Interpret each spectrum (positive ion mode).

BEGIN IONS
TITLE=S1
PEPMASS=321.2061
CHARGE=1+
81.0702 6 C6H9+
93.0703 4 C7H9+
95.0857 5 C7H11+
97.0284 21
107.0853 7 C8H11+
109.0653 5 C7H9O+
109.1015 6
119.0860 6 C9H11+
121.1013 9 C9H13+
123.0805 7 C8H11O+
129.0549 5
133.1015 6 C10H13+
135.0809 5 C9H11O+
135.1172 6 C10H15+
145.1010 7 C11H13+
147.1173 5 C11H15+
159.1175 6 C12H15+
163.1121 5 C11H15O+
173.0969 5 C12H13O+
173.1329 8 C13H17+
177.1272 10 C12H17O+
191.1430 37 C13H19O+
215.1437 5 C15H19O+
219.1382 78 C14H19O2+
271.1705 4
289.1802 15
303.1959 6 C19H27O3+ (loss of H2O)
321.2066 100 C19H29O4+ (precursor)
END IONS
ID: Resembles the [M+H]+ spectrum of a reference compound (CC(C(=O)O)=C1CCC2(C)CCC(=O)C(C)C2C1=O, m/z 265.1434); the precursor differs by +C4H8. That gives C19H28O4 ([M+H]+). Treat the relationship as a lead only. RT = 609 s

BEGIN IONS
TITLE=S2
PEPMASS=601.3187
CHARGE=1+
81.0699 2 C6H9+
87.0441 4 C4H7O2+
89.0598 33 C4H9O2+
90.0631 5
97.1011 2 C7H13+
119.0852 2 C9H11+
133.0860 23 C6H13O3+
134.0893 6
145.1025 2
159.1171 2 C12H15+
177.1124 8 C8H17O4+
178.1156 2
373.1102 3 C14H22NaO10+
415.2540 3 C18H39O10+
416.2553 3
601.3215 100 C28H50NaO12+ (precursor)
END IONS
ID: Likely formula C28H50O12 ([M+Na]+, ion C28H50NaO12+). Another ion of the same compound would help confirm this. (p = 0.92). RT = 636 s

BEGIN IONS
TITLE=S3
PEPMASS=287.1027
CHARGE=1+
93.0699 2
95.0490 2
109.0647 2
135.0804 3
195.0916 7 C13H11N2+ (loss of C2H4O4)
195.1138 3
205.0861 2
223.0957 2
243.1127 2
269.0922 100 C15H13N2O3+ (loss of H2O)
287.1028 41 C15H15N2O4+ (precursor)
END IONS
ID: The ion is C15H15N2O4+. (p = 0.99). RT = 168 s

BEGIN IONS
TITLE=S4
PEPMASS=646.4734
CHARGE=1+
85.1013 22 C6H13+
87.0441 6 C4H7O2+
89.0598 100 C4H9O2+
117.0911 4 C6H13O2+
127.1487 5 C9H19+
133.0860 53 C6H13O3+
159.1174 3
161.1176 4
177.1125 18 C8H17O4+
184.0736 5
215.2012 9 C13H27O2+
232.0056 3
249.2247 3
258.2796 11 C16H36NO+
259.2262 7 C15H31O3+
266.2971 3
309.1871 4
375.1268 3
399.8907 3
589.0172 4
END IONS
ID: Likely formula C31H64O12 ([M+NH4]+, ion C31H68NO12+). Class: Organooxygen compounds. (p = 0.94). RT = 601 s.
Chance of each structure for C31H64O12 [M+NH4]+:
  CCCCCCCCCOCCOCCOCCOCCOCCOCCOCCOCCOCCOCCOCCO 27%
  other 73%

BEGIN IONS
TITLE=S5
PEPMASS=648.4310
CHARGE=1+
85.1013 14 C6H13+
87.0442 44 C4H7O2+
89.0599 17 C4H9O2+
95.0857 3
103.0390 100 C4H7O3+
103.0753 4
121.0648 12 C8H9O+
127.1478 3
131.0703 17 C6H11O3+
133.0862 14 C6H13O3+
135.0807 6 C9H11O+
147.0656 11 C6H11O4+
147.0804 9 C10H11O+
149.0963 4 C10H13O+
163.1125 5 C11H15O+
165.0910 7 C10H13O2+
166.0184 3
175.0964 10 C8H15O4+
175.1109 2
177.1127 4 C8H17O4+
184.0731 4
191.1079 3
209.1168 4 C12H17O3+
219.1215 2
235.1169 4 C10H19O6+
247.2063 13 C17H27O+
291.2324 25 C19H31O2+
335.2570 5
END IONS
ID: Level 3: related to the [M+NH4]+ ion of Nonoxynol-9, CCCCCCCCCc1ccc(OCCOCCOCCOCCOCCOCCOCCOCCOCCO)cc1, with +O -H2 (+13.9793 Da). Formula C33H58O11, [M+NH4]+. The link is tentative. RT = 639 s

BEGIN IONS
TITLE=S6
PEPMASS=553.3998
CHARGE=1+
79.0546 1 C6H7+
81.0701 2 C6H9+
91.1069 1
93.0702 2 C7H9+
98.0964 3 C6H12N+
105.0698 1 C8H9+
107.0855 3 C8H11+
109.0649 3 C7H9O+
110.9756 1
119.0861 1 C9H11+
121.1010 2 C9H13+
123.0809 1 C8H11O+
125.0601 1 C7H9O2+
131.0857 2 C10H11+
133.1012 2 C10H13+
150.1277 1 C10H16N+
159.1169 2 C12H15+
177.0906 1 C11H13O2+
178.9520 1
187.1108 1
208.1695 2 C13H22NO+
286.2169 3 C19H28NO+
304.2282 3 C19H30NO2+
435.3012 3 C28H39N2O2+
517.3794 2 C34H49N2O2+ (loss of 2 H2O)
535.2631 2
535.3895 14 C34H51N2O3+ (loss of H2O)
553.4004 100 C34H53N2O4+ (precursor)
END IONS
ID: Likely formula C34H52N2O4 ([M+H]+, ion C34H53N2O4+). (p = 0.83). RT = 559 s

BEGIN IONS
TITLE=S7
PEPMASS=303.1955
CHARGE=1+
95.0858 12 C7H11+
107.0857 9 C8H11+
109.1015 8 C8H13+
119.0856 11 C9H11+
121.1013 9 C9H13+
123.0803 10 C8H11O+
133.1012 12 C10H13+
145.1010 8 C11H13+
147.1173 8 C11H15+
151.0755 7
157.1014 13 C12H13+
159.1171 13 C12H15+
161.0964 8 C11H13O+
171.1170 10 C13H15+
173.1330 10 C13H17+
175.1118 8 C12H15O+
183.1168 8
185.1327 7 C14H17+
197.1324 7
201.1275 8 C14H17O+
225.1635 8
229.1229 10 C15H17O2+ (loss of C4H10O)
243.1383 9 C16H19O2+ (loss of C3H8O)
243.1744 9
257.1906 9 C18H25O+ (loss of CH2O2)
285.1491 7
285.1852 20 C19H25O2+ (loss of H2O)
303.1959 100 C19H27O3+ (precursor)
END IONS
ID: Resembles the [M+H-H2O]+ spectrum of 7-hydroxy-10-(hydroxymethyl)-4,8,11,15-tetramethylbicyclo[11.2.0]pentadeca-4,8,14-trien-6-one (CC1=CC(=O)C(O)C(C)=CC(CO)C(C)CC2C=C(C)C2CC1, m/z 301.2162); the precursor differs by +O -CH2. Ion formula C19H27O3+. Treat the relationship as a lead only. RT = 595 s

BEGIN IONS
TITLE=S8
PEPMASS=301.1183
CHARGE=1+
95.0493 3
109.0649 2
119.0855 2
123.0804 2
135.0802 3
147.0803 2
163.0756 2
177.0913 2
182.0828 2
191.0696 2
191.1072 2
209.1072 11 C14H13N2+ (loss of C2H4O4)
219.1012 2
237.1030 11 C15H13N2O+ (loss of CH2O2 + H2O)
238.1092 2
255.1125 5 C15H15N2O2+ (loss of CH2O2)
257.1286 7 C15H17N2O2+ (loss of CO2)
265.0962 8
283.1079 94 C16H15N2O3+ (loss of H2O)
301.1185 100 C16H17N2O4+ (precursor)
END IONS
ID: The ion is C16H17N2O4+. (p = 1.00). RT = 213 s

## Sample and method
Source given for the study: environmental samples
Instrument: Q Exactive
Study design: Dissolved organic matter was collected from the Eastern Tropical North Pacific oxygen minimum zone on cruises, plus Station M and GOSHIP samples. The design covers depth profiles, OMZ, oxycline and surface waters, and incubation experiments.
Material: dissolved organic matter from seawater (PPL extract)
Extract: solid phase extraction (PPL), methanol
Method: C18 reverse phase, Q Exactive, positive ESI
Study: Lab ETNP 2017 and 2018
